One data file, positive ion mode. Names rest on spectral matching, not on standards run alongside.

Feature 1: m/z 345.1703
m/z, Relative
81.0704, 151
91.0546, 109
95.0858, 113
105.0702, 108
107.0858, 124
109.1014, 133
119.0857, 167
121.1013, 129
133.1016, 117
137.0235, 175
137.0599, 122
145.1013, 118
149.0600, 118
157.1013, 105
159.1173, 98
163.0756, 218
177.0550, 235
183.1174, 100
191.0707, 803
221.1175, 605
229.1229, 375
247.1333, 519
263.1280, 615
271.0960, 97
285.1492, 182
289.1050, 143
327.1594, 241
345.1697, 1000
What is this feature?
The ion is C20H25O5+. Elutes at 7.3 min.
Annotated peaks: 81.0704 C6H9+ | 91.0546 C7H7+ | 95.0858 C7H11+ | 105.0702 C8H9+ | 107.0858 C8H11+ | 109.1014 C8H13+ | 119.0857 C9H11+ | 121.1013 C9H13+ | 133.1016 C10H13+ | 137.0235 C7H5O3+ | 137.0599 C8H9O2+ | 145.1013 C11H13+ | 149.0600 C9H9O2+ | 157.1013 C12H13+ | 159.1173 C12H15+ | 163.0756 C10H11O2+ | 177.0550 C10H9O3+ | 183.1174 C14H15+ | 191.0707 C11H11O3+ | 221.1175 C13H17O3+ | 229.1229 C15H17O2+ | 247.1333 C15H19O3+ (C5H6O2 lost) | 263.1280 C15H19O4+ (C5H6O lost) | 271.0960 C16H15O4+ (C4H10O lost) | 285.1492 C18H21O3+ (C2H4O2 lost) | 327.1594 C20H23O4+ (H2O lost) | 345.1697 C20H25O5+ (precursor)

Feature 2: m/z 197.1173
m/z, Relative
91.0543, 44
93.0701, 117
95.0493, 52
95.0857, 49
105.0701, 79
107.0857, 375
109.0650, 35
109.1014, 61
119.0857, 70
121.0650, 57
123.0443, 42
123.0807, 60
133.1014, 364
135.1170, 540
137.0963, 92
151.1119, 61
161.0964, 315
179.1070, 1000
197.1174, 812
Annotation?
Putatively Loliolide (C11H16O3, [M+H]+): CC1(C)CC(O)CC2(C)OC(=O)C=C12. Elutes at 7.3 min.
Annotated peaks: 91.0543 C7H7+ | 93.0701 C7H9+ | 95.0493 C6H7O+ | 95.0857 C7H11+ | 105.0701 C8H9+ (C3H8O3 lost) | 107.0857 C8H11+ (C3H6O3 lost) | 109.0650 C7H9O+ (C4H8O2 lost) | 109.1014 C8H13+ (C3H4O3 lost) | 119.0857 C9H11+ (C2H6O3 lost) | 121.0650 C8H9O+ (C3H8O2 lost) | 123.0443 C7H7O2+ (C4H10O lost) | 123.0807 C8H11O+ (C3H6O2 lost) | 133.1014 C10H13+ (CH2O2 + H2O lost) | 135.1170 C10H15+ (CH2O3 lost) | 137.0963 C9H13O+ (C2H4O2 lost) | 151.1119 C10H15O+ (CH2O2 lost) | 161.0964 C11H13O+ (2 H2O lost) | 179.1070 C11H15O2+ (H2O lost) | 197.1174 C11H17O3+ (precursor)

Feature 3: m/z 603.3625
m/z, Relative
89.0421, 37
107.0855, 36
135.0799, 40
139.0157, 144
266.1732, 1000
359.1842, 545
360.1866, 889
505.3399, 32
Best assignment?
No annotation. Elutes at 7.4 min.

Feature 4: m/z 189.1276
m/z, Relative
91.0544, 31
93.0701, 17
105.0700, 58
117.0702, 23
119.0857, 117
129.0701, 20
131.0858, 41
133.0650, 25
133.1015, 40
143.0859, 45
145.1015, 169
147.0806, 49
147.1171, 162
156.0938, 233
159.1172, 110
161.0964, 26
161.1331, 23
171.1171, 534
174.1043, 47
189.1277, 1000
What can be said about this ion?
The ion is C13H17O+. Elutes at 7.3 min.
Annotated peaks: 91.0544 C7H7+ (C6H10O lost) | 105.0700 C8H9+ (C5H8O lost) | 117.0702 C9H9+ (C4H8O lost) | 119.0857 C9H11+ (C4H6O lost) | 131.0858 C10H11+ (C3H6O lost) | 133.0650 C9H9O+ (C4H8 lost) | 133.1015 C10H13+ (C3H4O lost) | 143.0859 C11H11+ (C2H6O lost) | 145.1015 C11H13+ (C2H4O lost) | 147.0806 C10H11O+ (C3H6 lost) | 147.1171 C11H15+ (C2H2O lost) | 156.0938 C12H12+• | 159.1172 C12H15+ (CH2O lost) | 161.0964 C11H13O+ (C2H4 lost) | 161.1331 C12H17+ (CO lost) | 171.1171 C13H15+ (H2O lost) | 189.1277 C13H17O+ (precursor)

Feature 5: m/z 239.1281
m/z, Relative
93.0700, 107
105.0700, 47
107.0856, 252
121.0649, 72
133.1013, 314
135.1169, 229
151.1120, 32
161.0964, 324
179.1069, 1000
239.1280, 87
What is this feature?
Likely formula C13H18O4 ([M+H]+, ion C13H19O4+). Elutes at 7.3 min.
Annotated peaks: 93.0700 C7H9+ | 105.0700 C8H9+ | 107.0856 C8H11+ | 121.0649 C8H9O+ | 133.1013 C10H13+ | 135.1169 C10H15+ | 161.0964 C11H13O+ (C2H6O3 lost) | 179.1069 C11H15O2+ (C2H4O2 lost) | 239.1280 C13H19O4+ (precursor)
Ranked candidates for C13H18O4 [M+H]+: CC(=O)OC1CC(C)(C)C2=CC(=O)OC2(C)C1 (in silico): 17% | CC(=O)OC1CCC2(C)OC(=O)C=C2C1(C)C: 8% | not listed: 75%

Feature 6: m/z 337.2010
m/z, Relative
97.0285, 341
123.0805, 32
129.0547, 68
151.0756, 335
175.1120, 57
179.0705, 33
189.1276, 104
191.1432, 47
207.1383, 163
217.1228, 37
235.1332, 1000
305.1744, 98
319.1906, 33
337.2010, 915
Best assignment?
Likely formula C19H28O5 ([M+H]+, ion C19H29O5+). Elutes at 7.3 min.
Annotated peaks: 97.0285 C5H5O2+ | 129.0547 C6H9O3+ | 151.0756 C9H11O2+ | 175.1120 C12H15O+ | 189.1276 C13H17O+ | 191.1432 C13H19O+ | 207.1383 C13H19O2+ | 235.1332 C14H19O3+ | 305.1744 C18H25O4+ (CH4O lost) | 337.2010 C19H29O5+ (precursor)

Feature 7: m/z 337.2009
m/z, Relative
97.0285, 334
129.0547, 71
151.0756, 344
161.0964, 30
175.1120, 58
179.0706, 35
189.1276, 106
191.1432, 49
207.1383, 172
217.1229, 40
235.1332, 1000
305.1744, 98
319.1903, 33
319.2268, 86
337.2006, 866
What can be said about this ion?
The ion is C19H29O5+. Elutes at 7.4 min.
Annotated peaks: 97.0285 C5H5O2+ | 129.0547 C6H9O3+ | 151.0756 C9H11O2+ | 175.1120 C12H15O+ | 189.1276 C13H17O+ | 191.1432 C13H19O+ | 207.1383 C13H19O2+ | 217.1229 C14H17O2+ | 235.1332 C14H19O3+ | 305.1744 C18H25O4+ (CH4O lost) | 337.2006 C19H29O5+ (precursor)

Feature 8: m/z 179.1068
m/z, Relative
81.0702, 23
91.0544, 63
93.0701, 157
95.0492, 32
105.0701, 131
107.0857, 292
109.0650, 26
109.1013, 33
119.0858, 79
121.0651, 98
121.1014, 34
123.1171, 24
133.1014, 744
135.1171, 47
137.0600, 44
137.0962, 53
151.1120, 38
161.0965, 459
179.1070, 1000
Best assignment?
The ion is C11H15O2+. Possibly formed in the source. Elutes at 7.3 min.
Annotated peaks: 91.0544 C7H7+ (C4H8O2 lost) | 93.0701 C7H9+ (C4H6O2 lost) | 95.0492 C6H7O+ (C5H8O lost) | 105.0701 C8H9+ (C3H6O2 lost) | 107.0857 C8H11+ (C3H4O2 lost) | 109.1013 C8H13+ (C3H2O2 lost) | 119.0858 C9H11+ (C2H4O2 lost) | 121.0651 C8H9O+ (C3H6O lost) | 121.1014 C9H13+ (C2H2O2 lost) | 133.1014 C10H13+ (CH2O2 lost) | 135.1171 C10H15+ (CO2 lost) | 137.0600 C8H9O2+ (C3H6 lost) | 137.0962 C9H13O+ (C2H2O lost) | 151.1120 C10H15O+ (CO lost) | 161.0965 C11H13O+ (H2O lost) | 179.1070 C11H15O2+ (precursor)

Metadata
Source: Pseudo-nitzschia delicatissima
Acquired on: Q-Exactive
Material: culture dissolved organic matter
Extract: unfiltered
Study: Pseudonitzschia Metabolomes
Keywords: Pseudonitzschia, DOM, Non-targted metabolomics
